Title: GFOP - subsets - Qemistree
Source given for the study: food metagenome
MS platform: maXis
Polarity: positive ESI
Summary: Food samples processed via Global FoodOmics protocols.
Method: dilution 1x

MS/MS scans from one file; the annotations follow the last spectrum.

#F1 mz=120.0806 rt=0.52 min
77.0393 (I=0.07)(C6H5+ (C2H5N lost))  81.0354 (I=0.05)  91.0543 (I=0.36)(C7H7+ (CH3N lost))  92.0579 (I=0.03)  93.0577 (I=0.03)  95.0500 (I=0.07)
102.0483 (I=0.05)  103.0543 (I=1.00)(C8H7+ (NH3 lost))  104.0571 (I=0.17)  105.0450 (I=0.20)  106.0483 (I=0.03)  118.0655 (I=0.09)
120.0808 (I=0.18)(C8H10N+ precursor)
#F2 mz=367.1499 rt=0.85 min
118.0635 (I=0.11)  130.0643 (I=0.27)(C9H8N+)  132.0797 (I=0.18)(C9H10N+)  144.0801 (I=0.42)(C10H10N+)  146.0597 (I=0.91)(C9H8NO+)  147.0635 (I=0.13)
156.0804 (I=0.31)(C11H10N+)  159.0886 (I=0.06)  160.0738 (I=0.05)  168.0793 (I=0.15)(C12H10N+)  170.0594 (I=0.15)(C11H8NO+)  172.0594 (I=0.10)(C7H10NO4+)
183.0900 (I=0.18)(C12H11N2+)  188.0693 (I=1.00)(C11H10NO2+)  189.0741 (I=0.10)  202.0864 (I=0.08)(C12H12NO2+)  203.0527 (I=0.19)  216.1222 (I=0.05)
218.0632 (I=0.19)  229.0954 (I=0.32)(C13H13N2O2+)  230.0980 (I=0.07)  258.1124 (I=0.09)(C15H16NO3+)  276.1207 (I=0.11)(C15H18NO4+ (C2H5NO3 lost))  303.1349 (I=0.13)(C16H19N2O4+ (CH2O2 + H2O lost))
305.1476 (I=0.06)  332.1111 (I=0.25)(C17H18NO6+ (H2O + NH3 lost))  349.1368 (I=0.08)  365.1015 (I=0.10)
#F3 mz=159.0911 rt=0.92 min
89.0402 (I=0.03)  90.0460 (I=0.03)  91.0545 (I=0.04)(C7H7+ (C3H4N2 lost))  103.0513 (I=0.07)  105.0696 (I=0.09)(C8H9+ (C2H2N2 lost))  115.0538 (I=0.58)(C9H7+ (CH4N2 lost))
116.0521 (I=0.15)  117.0567 (I=1.00)(C8H7N+•)  118.0622 (I=0.07)  130.0644 (I=0.96)(C9H8N+ (CH3N lost))  131.0704 (I=0.14)  132.0801 (I=0.83)(C9H10N+ (HCN lost))
133.0824 (I=0.05)  140.0486 (I=0.07)  141.0563 (I=0.05)  142.0641 (I=0.28)(C10H8N+ (NH3 lost))  143.0706 (I=0.20)  157.0740 (I=0.06)
159.0911 (I=0.20)(C10H11N2+ precursor)
#F4 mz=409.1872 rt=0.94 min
132.0800 (I=0.02)  144.0801 (I=0.04)(C10H10N+)  146.0594 (I=0.23)(C9H8NO+)  147.0624 (I=0.02)  159.0908 (I=0.05)(C10H11N2+)  188.0699 (I=1.00)(C11H10NO2+)
189.0730 (I=0.11)  205.0965 (I=0.21)(C11H13N2O2+)  206.1000 (I=0.03)
#F5 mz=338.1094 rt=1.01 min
106.0400 (I=0.12)(C5H4N3+)  108.0555 (I=0.09)(C5H6N3+)  120.0790 (I=0.03)  124.0489 (I=0.03)  134.0387 (I=0.02)  148.0632 (I=0.03)
176.0564 (I=1.00)(C7H6N5O+)  177.0621 (I=0.11)  194.0658 (I=0.40)  195.0720 (I=0.04)  230.1008 (I=0.02)  276.1073 (I=0.03)
284.0826 (I=0.04)
#F6 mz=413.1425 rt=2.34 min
120.0653 (I=0.03)(C4H10NO3+ (piece *NC(C(=O)O)C(C)O))  136.0608 (I=1.00)  137.0631 (I=0.09)  162.0403 (I=0.66)  163.0410 (I=0.09)  281.0976 (I=0.24)
#F7 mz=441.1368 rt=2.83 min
169.0448 (I=0.02)  309.0969 (I=0.05)(C15H17O7+)  317.0829 (I=0.16)(C11H18NaO9+)  441.1364 (I=1.00)(C18H26NaO11+ precursor)
#F8 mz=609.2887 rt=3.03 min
102.0542 (I=0.23)(C4H8NO2+)  120.0810 (I=0.31)(C8H10N+)  121.0817 (I=0.04)  129.0669 (I=0.26)  187.0698 (I=0.16)  219.1488 (I=0.22)(C13H19N2O+)
220.1518 (I=0.04)  230.1125 (I=0.14)(C9H16N3O4+)  231.1123 (I=0.12)(C13H15N2O2+)  247.1425 (I=0.11)(C14H19N2O2+)  249.1248 (I=0.11)(C16H15N3+•)  258.1081 (I=1.00)(C10H16N3O5+)
259.1134 (I=0.09)  277.1194 (I=0.11)  306.1465 (I=0.05)  312.1551 (I=0.13)(C14H22N3O5+)  334.1406 (I=0.22)  352.1868 (I=0.04)
357.1721 (I=0.05)(C10H25N6O8+)  377.1810 (I=0.27)  378.1821 (I=0.06)  405.1754 (I=0.35)  406.1741 (I=0.09)  433.2105 (I=0.04)
476.2522 (I=0.13)  477.2510 (I=0.05)  504.2512 (I=0.15)(C22H38N3O10+)  607.3804 (I=0.09)

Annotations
F1 (120.0806): The ion is C8H10N+.
F2 (367.1499): [M+H]+ of C17H22N2O7. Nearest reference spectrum 1-beta-D-Glucopyranosyl-L-tryptophan, C1(O)C(O)C(O)C(CO)OC1n1cc(CC(N)C(=O)O)c2ccccc21; the fit is partial, so an isomer is as likely. Compound class: Nucleoside and nucleotide analogues.
F3 (159.0911): C10H11N2+; most likely C10H10N2 as [M+H]+. No structure assigned. Likely class: Indoles and derivatives.
Possible structures for C10H10N2 [M+H]+ (probability): 1,2,3,4-tetrahydropyrrolo[2,3-b]indole, c1ccc2c3c([nH]c2c1)NCC3: 39% | 3-(aziridin-2-yl)-1H-indole, c1ccc2c(C3CN3)c[nH]c2c1: 10% | 2-(1H-indol-3-yl)ethanimine, N=CCc1c[nH]c2ccccc12: 6% | something else: 45%
F4 (409.1872): The ion is C22H25N4O4+. Likely class: Indoles and derivatives.
Possible structures for C11H12N2O2 [2M+H]+ (probability): Tryptophan, NC(Cc1c[nH]c2ccccc12)C(=O)O: 30% | something else: 70%
F5 (338.1094): The ion is C13H16N5O6+.
F6 (413.1425): Neutral formula C15H20N6O8 ([M+H]+); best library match N6-Threonylcarbamoyladenosine, SMILES CC(O)C(NC(=O)Nc1ncnc2c1ncn2C1OC(CO)C(O)C1O)C(=O)O. Compound class: Purine nucleosides.
F7 (441.1368): C18H26NaO11+; most likely C18H26O11 as [M+Na]+. No structure assigned. Likely class: Organooxygen compounds.
F8 (609.2887): C27H41N6O10+; most likely C27H40N6O10 as [M+H]+. No structure assigned. Likely class: Polypeptides.
Possible structures for C27H40N6O10 [M+H]+ (probability): CC(N)C(=O)NCC(=O)NC(CCC(=O)O)C(=O)NC(Cc1ccccc1)C(=O)NC(C(=O)NC(CO)C(=O)O)C(C)C (in silico): 11% | something else: 89%
